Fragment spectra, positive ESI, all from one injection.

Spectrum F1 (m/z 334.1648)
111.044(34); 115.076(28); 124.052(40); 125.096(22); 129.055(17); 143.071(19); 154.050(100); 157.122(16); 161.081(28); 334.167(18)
Tentative composition C18H24NO5+. tR 9.9 min.
Fragment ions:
  m/z 111.044 C6H7O2+
  m/z 115.076 C6H11O2+
  m/z 124.052 C7H8O2+•
  m/z 125.096 C8H13O+
  m/z 129.055 C6H9O3+
  m/z 143.071 C7H11O3+
  m/z 154.050 C7H8NO3+
  m/z 157.122 C9H17O2+
  m/z 161.081 C7H13O4+
  m/z 334.167 C18H24NO5+ precursor

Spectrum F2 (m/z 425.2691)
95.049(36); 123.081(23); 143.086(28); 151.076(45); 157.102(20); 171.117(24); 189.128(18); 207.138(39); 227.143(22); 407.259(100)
Ion formula C27H37O4+; adduct and structure open. tR 10.1 min.
Fragment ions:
  m/z 95.049 C6H7O+
  m/z 123.081 C8H11O+
  m/z 143.086 C11H11+
  m/z 151.076 C9H11O2+
  m/z 157.102 C12H13+
  m/z 171.117 C13H15+
  m/z 189.128 C13H17O+
  m/z 207.138 C13H19O2+
  m/z 227.143 C16H19O+
  m/z 407.259 C27H35O3+

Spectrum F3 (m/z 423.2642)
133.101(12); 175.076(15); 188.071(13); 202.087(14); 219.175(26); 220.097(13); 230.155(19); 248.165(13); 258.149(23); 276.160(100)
Level 4: C26H34N2O3 | [M+H]+. tR 8.8 min.
Fragment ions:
  m/z 133.101 C10H13+
  m/z 175.076 C11H11O2+
  m/z 188.071 C11H10NO2+
  m/z 202.087 C12H12NO2+
  m/z 219.175 C15H23O+
  m/z 220.097 C12H14NO3+
  m/z 230.155 C15H20NO+
  m/z 248.165 C15H22NO2+
  m/z 258.149 C16H20NO2+
  m/z 276.160 C16H22NO3+

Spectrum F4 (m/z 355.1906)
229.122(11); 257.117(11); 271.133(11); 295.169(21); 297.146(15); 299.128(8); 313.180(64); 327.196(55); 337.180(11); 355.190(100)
Ion formula C22H27O4+; adduct and structure open. tR 8.9 min.
Fragment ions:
  m/z 229.122 C15H17O2+
  m/z 257.117 C16H17O3+
  m/z 271.133 C17H19O3+
  m/z 295.169 C20H23O2+
  m/z 299.128 C18H19O4+
  m/z 313.180 C20H25O3+
  m/z 327.196 C21H27O3+
  m/z 337.180 C22H25O3+
  m/z 355.190 C22H27O4+ precursor

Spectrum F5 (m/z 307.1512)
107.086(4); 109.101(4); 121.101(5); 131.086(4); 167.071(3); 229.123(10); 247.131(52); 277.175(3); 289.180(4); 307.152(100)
C15H24NaO5+; most likely C15H24O5 as [M+Na]+. No structure assigned. tR 8.3 min.
Fragment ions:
  m/z 107.086 C8H11+
  m/z 109.101 C8H13+
  m/z 121.101 C9H13+
  m/z 131.086 C10H11+
  m/z 167.071 C9H11O3+
  m/z 229.123 C15H17O2+
  m/z 247.131 C13H20NaO3+
  m/z 307.152 C15H24NaO5+ precursor

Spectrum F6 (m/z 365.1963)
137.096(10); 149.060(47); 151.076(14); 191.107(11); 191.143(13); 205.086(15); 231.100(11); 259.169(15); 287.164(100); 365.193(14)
C20H29O6+; most likely C20H28O6 as [M+H]+. No structure assigned. tR 8.7 min.
Fragment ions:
  m/z 137.096 C9H13O+
  m/z 149.060 C9H9O2+
  m/z 151.076 C9H11O2+
  m/z 191.107 C12H15O2+
  m/z 191.143 C13H19O+
  m/z 205.086 C12H13O3+
  m/z 259.169 C17H23O2+
  m/z 287.164 C18H23O3+
  m/z 365.193 C20H29O6+ precursor
Candidates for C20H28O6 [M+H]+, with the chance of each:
  0.10 CC(=O)OC1CCC(C)(C)C2(O)C(O)C3C(=O)C4=C(CC3CC12)OCC4
  0.04 COC(=O)C1(C)CCCC2(C)C1CCC1(O)OC12CCC1=CCOC1=O
  0.86 not listed

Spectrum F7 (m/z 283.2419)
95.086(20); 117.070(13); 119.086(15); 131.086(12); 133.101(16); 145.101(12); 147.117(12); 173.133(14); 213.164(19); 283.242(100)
Ion formula C21H31+; adduct and structure open. tR 11.1 min.
Fragment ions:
  m/z 95.086 C7H11+
  m/z 117.070 C9H9+
  m/z 119.086 C9H11+
  m/z 131.086 C10H11+
  m/z 133.101 C10H13+
  m/z 145.101 C11H13+
  m/z 147.117 C11H15+
  m/z 173.133 C13H17+
  m/z 213.164 C16H21+
  m/z 283.242 C21H31+ precursor
Candidates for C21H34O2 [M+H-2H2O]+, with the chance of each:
  0.13 C=CC1CCC2C3C(O)CC4CC(O)CCC4(C)C3CCC12C
  0.07 C=CC1CCC2C3CCC4CC(O)CCC4(C)C3CC(O)C12C
  0.80 not listed

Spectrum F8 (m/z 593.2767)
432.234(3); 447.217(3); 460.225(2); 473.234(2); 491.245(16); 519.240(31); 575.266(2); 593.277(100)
C35H37N4O5+; most likely C35H36N4O5 as [M+H]+. No structure assigned. Class: Tetrapyrroles and derivatives. tR 11.1 min.
Fragment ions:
  m/z 432.234 C31H30NO+
  m/z 460.225 C27H30N3O4+
  m/z 491.245 C31H31N4O2+
  m/z 519.240 C32H31N4O3+
  m/z 575.266 C35H35N4O4+
  m/z 593.277 C35H37N4O5+ precursor
Candidates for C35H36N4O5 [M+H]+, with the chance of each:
  0.30 C=CC1=C(C)c2cc3[nH]c(cc4nc(cc5[nH]c(cc1n2)c(C)c5C=C)C(C)=C4C(O)CC(=O)OC)c(CCC(=O)O)c3C
  0.26 C=CC1=C(C)c2cc3[nH]c(cc4nc(cc5[nH]c(cc1n2)c(C)c5C=C)C(C)(O)C41CCC(=O)O1)c(CCC(=O)OC)c3C
  0.44 not listed

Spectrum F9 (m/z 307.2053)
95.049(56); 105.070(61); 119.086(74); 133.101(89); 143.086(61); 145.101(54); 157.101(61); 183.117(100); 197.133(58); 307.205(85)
Tentative composition C22H27O+. tR 10.4 min.
Fragment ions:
  m/z 95.049 C6H7O+
  m/z 105.070 C8H9+
  m/z 119.086 C9H11+
  m/z 133.101 C10H13+
  m/z 143.086 C11H11+
  m/z 145.101 C11H13+
  m/z 157.101 C12H13+
  m/z 183.117 C14H15+
  m/z 197.133 C15H17+
  m/z 307.205 C22H27O+ precursor

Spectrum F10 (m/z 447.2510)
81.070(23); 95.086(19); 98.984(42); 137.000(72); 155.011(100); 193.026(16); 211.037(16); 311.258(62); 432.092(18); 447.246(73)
Ion formula C27H36NaO4+; adduct and structure open. This ion alone may not settle the call. tR 10.0 min.
Fragment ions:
  m/z 81.070 C6H9+
  m/z 95.086 C7H11+
  m/z 193.026 C11H6NaO2+
  m/z 211.037 C11H8NaO3+
  m/z 447.246 C27H36NaO4+ precursor

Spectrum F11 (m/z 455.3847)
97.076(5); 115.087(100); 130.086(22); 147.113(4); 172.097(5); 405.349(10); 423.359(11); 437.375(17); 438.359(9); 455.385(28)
C26H51N2O4+; most likely C26H50N2O4 as [M+H]+. No structure assigned. tR 10.3 min.
Fragment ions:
  m/z 97.076 C5H9N2+
  m/z 115.087 C5H11N2O+
  m/z 130.086 C6H12NO2+
  m/z 147.113 C6H15N2O2+
  m/z 172.097 C8H14NO3+
  m/z 405.349 C25H45N2O2+
  m/z 423.359 C25H47N2O3+
  m/z 437.375 C26H49N2O3+
  m/z 438.359 C26H48NO4+
  m/z 455.385 C26H51N2O4+ precursor

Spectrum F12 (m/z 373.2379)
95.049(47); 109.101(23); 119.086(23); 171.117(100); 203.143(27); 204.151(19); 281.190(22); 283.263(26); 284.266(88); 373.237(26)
Ion formula C23H33O4+; adduct and structure open. tR 10.6 min.
Fragment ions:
  m/z 95.049 C6H7O+
  m/z 109.101 C8H13+
  m/z 119.086 C9H11+
  m/z 171.117 C13H15+
  m/z 203.143 C14H19O+
  m/z 204.151 C14H20O+•
  m/z 281.190 C20H25O+
  m/z 373.237 C23H33O4+ precursor

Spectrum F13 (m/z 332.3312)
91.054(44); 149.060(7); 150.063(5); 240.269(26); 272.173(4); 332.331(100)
Ion formula C23H42N+; adduct and structure open. tR 10.5 min.
Fragment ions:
  m/z 91.054 C7H7+
  m/z 240.269 C16H34N+
  m/z 332.331 C23H42N+ precursor

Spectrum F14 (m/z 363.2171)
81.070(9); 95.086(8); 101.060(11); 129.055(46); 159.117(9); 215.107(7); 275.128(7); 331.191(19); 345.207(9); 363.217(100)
C21H31O5+; most likely C21H30O5 as [M+H]+. No structure assigned. tR 9.2 min.
Fragment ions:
  m/z 81.070 C6H9+
  m/z 95.086 C7H11+
  m/z 101.060 C5H9O2+
  m/z 129.055 C6H9O3+
  m/z 159.117 C12H15+
  m/z 215.107 C14H15O2+
  m/z 275.128 C16H19O4+
  m/z 331.191 C20H27O4+
  m/z 345.207 C21H29O4+
  m/z 363.217 C21H31O5+ precursor

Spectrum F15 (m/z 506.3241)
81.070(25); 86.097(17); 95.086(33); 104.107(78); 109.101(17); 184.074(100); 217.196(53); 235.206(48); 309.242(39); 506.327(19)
lysophosphatidylcholine; LPC 17:2; C25H48NO7P; [M+H]+. tR 9.8 min.
Fragment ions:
  m/z 81.070 C6H9+
  m/z 86.097 C5H12N+
  m/z 95.086 C7H11+
  m/z 104.107 C5H14NO+
  m/z 109.101 C8H13+
  m/z 184.074 C5H15NO4P+
  m/z 217.196 C16H25+
  m/z 235.206 C16H27O+
  m/z 309.242 C19H33O3+
  m/z 506.327 C25H49NO7P+ precursor

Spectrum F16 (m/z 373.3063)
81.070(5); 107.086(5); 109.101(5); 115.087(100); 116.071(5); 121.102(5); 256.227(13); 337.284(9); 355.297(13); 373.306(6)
C20H41N2O4+; most likely C20H40N2O4 as [M+H]+. No structure assigned. tR 8.9 min.
Fragment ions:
  m/z 81.070 C6H9+
  m/z 107.086 C8H11+
  m/z 109.101 C8H13+
  m/z 115.087 C5H11N2O+
  m/z 116.071 C5H10NO2+
  m/z 121.102 C9H13+
  m/z 256.227 C15H30NO2+
  m/z 337.284 C20H37N2O2+
  m/z 355.297 C20H39N2O3+
  m/z 373.306 C20H41N2O4+ precursor

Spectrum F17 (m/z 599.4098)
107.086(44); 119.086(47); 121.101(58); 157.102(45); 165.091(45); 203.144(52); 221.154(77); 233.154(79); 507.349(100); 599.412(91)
Tentative composition C40H55O4+. tR 9.7 min.
Fragment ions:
  m/z 107.086 C8H11+
  m/z 119.086 C9H11+
  m/z 121.101 C9H13+
  m/z 157.102 C12H13+
  m/z 165.091 C10H13O2+
  m/z 203.144 C14H19O+
  m/z 221.154 C14H21O2+
  m/z 233.154 C15H21O2+
  m/z 507.349 C33H47O4+
  m/z 599.412 C40H55O4+ precursor

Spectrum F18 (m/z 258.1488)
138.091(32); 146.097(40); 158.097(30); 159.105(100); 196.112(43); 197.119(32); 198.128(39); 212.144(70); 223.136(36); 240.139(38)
Ion formula C16H20NO2+; adduct and structure open. tR 8.5 min.
Fragment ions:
  m/z 138.091 C8H12NO+
  m/z 146.097 C10H12N+
  m/z 158.097 C11H12N+
  m/z 159.105 C11H13N+•
  m/z 196.112 C14H14N+
  m/z 197.119 C14H15N+•
  m/z 198.128 C14H16N+
  m/z 212.144 C15H18N+
  m/z 223.136 C16H17N+•
  m/z 240.139 C16H18NO+

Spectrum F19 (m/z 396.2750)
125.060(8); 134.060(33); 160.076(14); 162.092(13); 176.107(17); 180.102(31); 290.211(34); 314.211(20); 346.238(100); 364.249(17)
C22H38NO5+; most likely C22H37NO5 as [M+H]+. No structure assigned. tR 10.8 min.
Fragment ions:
  m/z 125.060 C7H9O2+
  m/z 134.060 C8H8NO+
  m/z 160.076 C10H10NO+
  m/z 162.092 C10H12NO+
  m/z 176.107 C11H14NO+
  m/z 180.102 C10H14NO2+
  m/z 290.211 C18H28NO2+
  m/z 314.211 C20H28NO2+
  m/z 346.238 C21H32NO3+
  m/z 364.249 C21H34NO4+

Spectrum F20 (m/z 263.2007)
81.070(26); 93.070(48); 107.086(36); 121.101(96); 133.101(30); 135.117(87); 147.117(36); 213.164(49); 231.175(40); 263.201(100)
Ion formula C17H27O2+; adduct and structure open. tR 11.0 min.
Fragment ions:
  m/z 81.070 C6H9+
  m/z 93.070 C7H9+
  m/z 107.086 C8H11+
  m/z 121.101 C9H13+
  m/z 133.101 C10H13+
  m/z 135.117 C10H15+
  m/z 147.117 C11H15+
  m/z 213.164 C16H21+
  m/z 231.175 C16H23O+
  m/z 263.201 C17H27O2+ precursor

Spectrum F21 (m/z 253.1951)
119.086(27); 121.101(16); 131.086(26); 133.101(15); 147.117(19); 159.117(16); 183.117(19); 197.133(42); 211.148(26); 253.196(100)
Ion formula C19H25+; adduct and structure open. tR 10.0 min.
Fragment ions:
  m/z 119.086 C9H11+
  m/z 121.101 C9H13+
  m/z 131.086 C10H11+
  m/z 133.101 C10H13+
  m/z 147.117 C11H15+
  m/z 159.117 C12H15+
  m/z 183.117 C14H15+
  m/z 197.133 C15H17+
  m/z 211.148 C16H19+
  m/z 253.196 C19H25+ precursor

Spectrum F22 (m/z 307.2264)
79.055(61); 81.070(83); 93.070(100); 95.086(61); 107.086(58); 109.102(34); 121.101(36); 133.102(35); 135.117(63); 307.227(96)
Ion formula C19H31O3+; adduct and structure open. tR 9.1 min.
Fragment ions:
  m/z 79.055 C6H7+
  m/z 81.070 C6H9+
  m/z 93.070 C7H9+
  m/z 95.086 C7H11+
  m/z 107.086 C8H11+
  m/z 109.102 C8H13+
  m/z 121.101 C9H13+
  m/z 133.102 C10H13+
  m/z 135.117 C10H15+
  m/z 307.227 C19H31O3+ precursor

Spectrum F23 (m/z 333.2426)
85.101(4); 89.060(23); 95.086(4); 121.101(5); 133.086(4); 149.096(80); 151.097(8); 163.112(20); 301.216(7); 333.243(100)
Ion formula C21H33O3+; adduct and structure open. tR 11.1 min.
Fragment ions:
  m/z 85.101 C6H13+
  m/z 95.086 C7H11+
  m/z 121.101 C9H13+
  m/z 149.096 C10H13O+
  m/z 163.112 C11H15O+
  m/z 301.216 C20H29O2+
  m/z 333.243 C21H33O3+ precursor

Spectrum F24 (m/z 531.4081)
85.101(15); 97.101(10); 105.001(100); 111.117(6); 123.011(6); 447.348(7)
C30H59O5S+; most likely C30H58O5S as [M+H]+. No structure assigned. Class: Carboxylic acids and derivatives. tR 11.3 min.
Fragment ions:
  m/z 85.101 C6H13+
  m/z 97.101 C7H13+
  m/z 105.001 C3H5O2S+
  m/z 111.117 C8H15+
  m/z 123.011 C3H7O3S+
Candidates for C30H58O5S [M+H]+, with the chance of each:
  0.44 Didodecyl 3,3'-sulphinylbispropionate, CCCCCCCCCCCCOC(=O)CC[S+]([O-])CCC(=O)OCCCCCCCCCCCC
  0.04 CCCCCCCCCCCCOC(=O)CCSCCC(=O)OCCCCCCC(O)CCCCC
  0.03 CCCCCCCCCCCCOC(=O)CCSCC(O)C(=O)OCCCCCCCCCCCC
  0.03 CCCCCCCCCCCCOC(=O)CCSCCC(=O)OCCCCCCCCCCCCO (in silico)
  0.46 not listed

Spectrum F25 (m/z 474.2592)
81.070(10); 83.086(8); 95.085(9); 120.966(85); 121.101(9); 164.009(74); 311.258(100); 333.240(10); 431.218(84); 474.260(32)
C21H42NNaO7P+; most likely C21H42NO7P as [M+Na]+. No structure assigned. tR 9.7 min.
Fragment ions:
  m/z 81.070 C6H9+
  m/z 83.086 C6H11+
  m/z 95.085 C7H11+
  m/z 121.101 C9H13+
  m/z 164.009 C2H8NNaO4P+
  m/z 311.258 C19H35O3+
  m/z 333.240 C19H34NaO3+
  m/z 431.218 C19H37NaO7P+
  m/z 474.260 C21H42NNaO7P+ precursor

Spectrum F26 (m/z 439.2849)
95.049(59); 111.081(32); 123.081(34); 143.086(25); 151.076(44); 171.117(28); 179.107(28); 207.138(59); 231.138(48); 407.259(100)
Tentative composition C28H39O4+. tR 10.4 min.
Fragment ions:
  m/z 95.049 C6H7O+
  m/z 111.081 C7H11O+
  m/z 123.081 C8H11O+
  m/z 143.086 C11H11+
  m/z 151.076 C9H11O2+
  m/z 171.117 C13H15+
  m/z 179.107 C11H15O2+
  m/z 207.138 C13H19O2+
  m/z 231.138 C15H19O2+
  m/z 407.259 C27H35O3+

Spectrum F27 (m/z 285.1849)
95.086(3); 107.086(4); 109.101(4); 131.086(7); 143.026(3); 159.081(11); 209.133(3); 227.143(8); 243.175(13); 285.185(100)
Ion formula C19H25O2+; adduct and structure open. tR 10.2 min.
Fragment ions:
  m/z 95.086 C7H11+
  m/z 107.086 C8H11+
  m/z 109.101 C8H13+
  m/z 131.086 C10H11+
  m/z 159.081 C11H11O+
  m/z 209.133 C16H17+
  m/z 227.143 C16H19O+
  m/z 243.175 C17H23O+
  m/z 285.185 C19H25O2+ precursor

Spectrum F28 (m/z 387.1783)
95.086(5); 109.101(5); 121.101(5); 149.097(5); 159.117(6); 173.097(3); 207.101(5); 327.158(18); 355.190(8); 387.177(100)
C20H28NaO6+; most likely C20H28O6 as [M+Na]+. No structure assigned. tR 8.3 min.
Fragment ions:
  m/z 95.086 C7H11+
  m/z 109.101 C8H13+
  m/z 121.101 C9H13+
  m/z 149.097 C10H13O+
  m/z 159.117 C12H15+
  m/z 173.097 C12H13O+
  m/z 207.101 C12H15O3+
  m/z 327.158 C18H24NaO4+
  m/z 387.177 C20H28NaO6+ precursor
Candidates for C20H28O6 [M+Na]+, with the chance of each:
  0.07 Terpentecin, CC1=CCCC2C1(C)C(=O)C(O)C(C)C2(C)CC(O)C1(C(=O)C=O)CO1
  0.05 Amarolide, CC1CC(O)C(=O)C2(C)C1CC1OC(=O)CC3C(C)C(=O)C(O)C2C13C
  0.04 CC1(C)C2CC(=O)C3(CC(=O)C4(OO)C(CC5CC4C5(C)C)OO3)C1C2
  0.84 not listed

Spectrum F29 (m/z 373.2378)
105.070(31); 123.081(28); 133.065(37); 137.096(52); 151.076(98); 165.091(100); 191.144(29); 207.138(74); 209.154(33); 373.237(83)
Ion formula C23H33O4+; adduct and structure open. tR 9.2 min.
Fragment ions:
  m/z 105.070 C8H9+
  m/z 123.081 C8H11O+
  m/z 133.065 C9H9O+
  m/z 137.096 C9H13O+
  m/z 151.076 C9H11O2+
  m/z 165.091 C10H13O2+
  m/z 191.144 C13H19O+
  m/z 207.138 C13H19O2+
  m/z 209.154 C13H21O2+
  m/z 373.237 C23H33O4+ precursor

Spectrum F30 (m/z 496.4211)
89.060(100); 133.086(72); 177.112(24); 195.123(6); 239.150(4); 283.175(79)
C26H58NO7+; most likely C26H54O7 as [M+NH4]+. No structure assigned. Class: Organooxygen compounds. tR 11.2 min.
Fragment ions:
  m/z 195.123 C8H19O5+
  m/z 283.175 C12H27O7+
Candidates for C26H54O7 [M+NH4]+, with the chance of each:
  0.30 3,6,9,12,15,18-Hexaoxadotriacontan-1-ol, CCCCCCCCCCCCCCOCCOCCOCCOCCOCCOCCO
  0.07 CCCCCCCCCCCCC(C)OCCOCCOCCOCCOCCOCCO (in silico)
  0.63 not listed

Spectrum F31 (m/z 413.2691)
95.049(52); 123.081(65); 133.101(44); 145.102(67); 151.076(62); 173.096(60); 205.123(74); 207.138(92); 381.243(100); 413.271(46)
Ion formula C26H37O4+; adduct and structure open. tR 10.3 min.
Fragment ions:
  m/z 95.049 C6H7O+
  m/z 123.081 C8H11O+
  m/z 133.101 C10H13+
  m/z 145.102 C11H13+
  m/z 151.076 C9H11O2+
  m/z 173.096 C12H13O+
  m/z 205.123 C13H17O2+
  m/z 207.138 C13H19O2+
  m/z 381.243 C25H33O3+
  m/z 413.271 C26H37O4+ precursor

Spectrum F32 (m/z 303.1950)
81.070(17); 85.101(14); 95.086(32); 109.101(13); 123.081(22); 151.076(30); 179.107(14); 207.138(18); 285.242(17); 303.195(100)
Ion formula C19H27O3+; adduct and structure open. tR 9.6 min.
Fragment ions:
  m/z 81.070 C6H9+
  m/z 85.101 C6H13+
  m/z 95.086 C7H11+
  m/z 109.101 C8H13+
  m/z 123.081 C8H11O+
  m/z 151.076 C9H11O2+
  m/z 179.107 C11H15O2+
  m/z 207.138 C13H19O2+
  m/z 303.195 C19H27O3+ precursor

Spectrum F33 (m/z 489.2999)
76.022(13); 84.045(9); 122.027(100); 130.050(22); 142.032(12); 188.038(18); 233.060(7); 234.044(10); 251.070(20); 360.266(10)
C24H45N2O6S+; most likely C24H44N2O6S as [M+H]+. No structure assigned. tR 10.3 min.
Fragment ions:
  m/z 76.022 C2H6NS+
  m/z 84.045 C4H6NO+
  m/z 122.027 C3H8NO2S+
  m/z 130.050 C5H8NO3+
  m/z 142.032 C6H8NOS+
  m/z 188.038 C7H10NO3S+
  m/z 234.044 C8H12NO5S+
  m/z 360.266 C23H36O3+•
Candidates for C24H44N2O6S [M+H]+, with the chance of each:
  0.10 CCCCCCCCCCCCCCCC(=O)NC(CCC(=O)NC(CS)C(=O)O)C(=O)O (in silico)
  0.90 not listed

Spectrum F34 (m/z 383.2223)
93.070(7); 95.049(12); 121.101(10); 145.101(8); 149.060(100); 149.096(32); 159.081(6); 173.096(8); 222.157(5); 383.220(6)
Ion formula C24H31O4+; adduct and structure open. tR 10.9 min.
Fragment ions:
  m/z 93.070 C7H9+
  m/z 95.049 C6H7O+
  m/z 121.101 C9H13+
  m/z 145.101 C11H13+
  m/z 149.060 C9H9O2+
  m/z 149.096 C10H13O+
  m/z 159.081 C11H11O+
  m/z 173.096 C12H13O+
  m/z 383.220 C24H31O4+ precursor

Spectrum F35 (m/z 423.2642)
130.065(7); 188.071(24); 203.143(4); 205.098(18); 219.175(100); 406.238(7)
Ion formula C26H35N2O3+; adduct and structure open. Class: Carboxylic acids and derivatives. tR 8.4 min.
Fragment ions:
  m/z 130.065 C9H8N+
  m/z 188.071 C11H10NO2+
  m/z 203.143 C14H19O+
  m/z 205.098 C11H13N2O2+
  m/z 219.175 C15H23O+
  m/z 406.238 C26H32NO3+

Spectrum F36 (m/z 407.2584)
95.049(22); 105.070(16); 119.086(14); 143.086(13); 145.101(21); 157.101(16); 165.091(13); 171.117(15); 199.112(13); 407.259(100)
Tentative composition C27H35O3+. tR 8.3 min.
Fragment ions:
  m/z 95.049 C6H7O+
  m/z 105.070 C8H9+
  m/z 119.086 C9H11+
  m/z 143.086 C11H11+
  m/z 145.101 C11H13+
  m/z 157.101 C12H13+
  m/z 165.091 C10H13O2+
  m/z 171.117 C13H15+
  m/z 199.112 C14H15O+
  m/z 407.259 C27H35O3+ precursor

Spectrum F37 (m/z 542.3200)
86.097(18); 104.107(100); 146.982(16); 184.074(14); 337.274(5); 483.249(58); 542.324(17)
C26H50NNaO7P+; most likely C26H50NO7P as [M+Na]+. No structure assigned. Class: Glycerophospholipids. tR 10.0 min.
Fragment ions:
  m/z 86.097 C5H12N+
  m/z 104.107 C5H14NO+
  m/z 146.982 C2H5NaO4P+
  m/z 337.274 C21H37O3+
  m/z 483.249 C23H41NaO7P+
  m/z 542.324 C26H50NNaO7P+ precursor

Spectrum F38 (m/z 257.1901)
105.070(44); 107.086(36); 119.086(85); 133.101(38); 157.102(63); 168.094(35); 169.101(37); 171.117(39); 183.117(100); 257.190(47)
Ion formula C18H25O+; adduct and structure open. tR 10.2 min.
Fragment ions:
  m/z 105.070 C8H9+
  m/z 107.086 C8H11+
  m/z 119.086 C9H11+
  m/z 133.101 C10H13+
  m/z 157.102 C12H13+
  m/z 168.094 C13H12+•
  m/z 169.101 C13H13+
  m/z 171.117 C13H15+
  m/z 183.117 C14H15+
  m/z 257.190 C18H25O+ precursor

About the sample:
Sample origin: Pseudo-nitzschia hasleana
Instrument: Q-Exactive
Study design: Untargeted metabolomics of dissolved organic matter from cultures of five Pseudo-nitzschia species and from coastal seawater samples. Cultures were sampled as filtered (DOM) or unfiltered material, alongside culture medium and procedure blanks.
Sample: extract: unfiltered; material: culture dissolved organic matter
Study: Pseudonitzschia Metabolomes
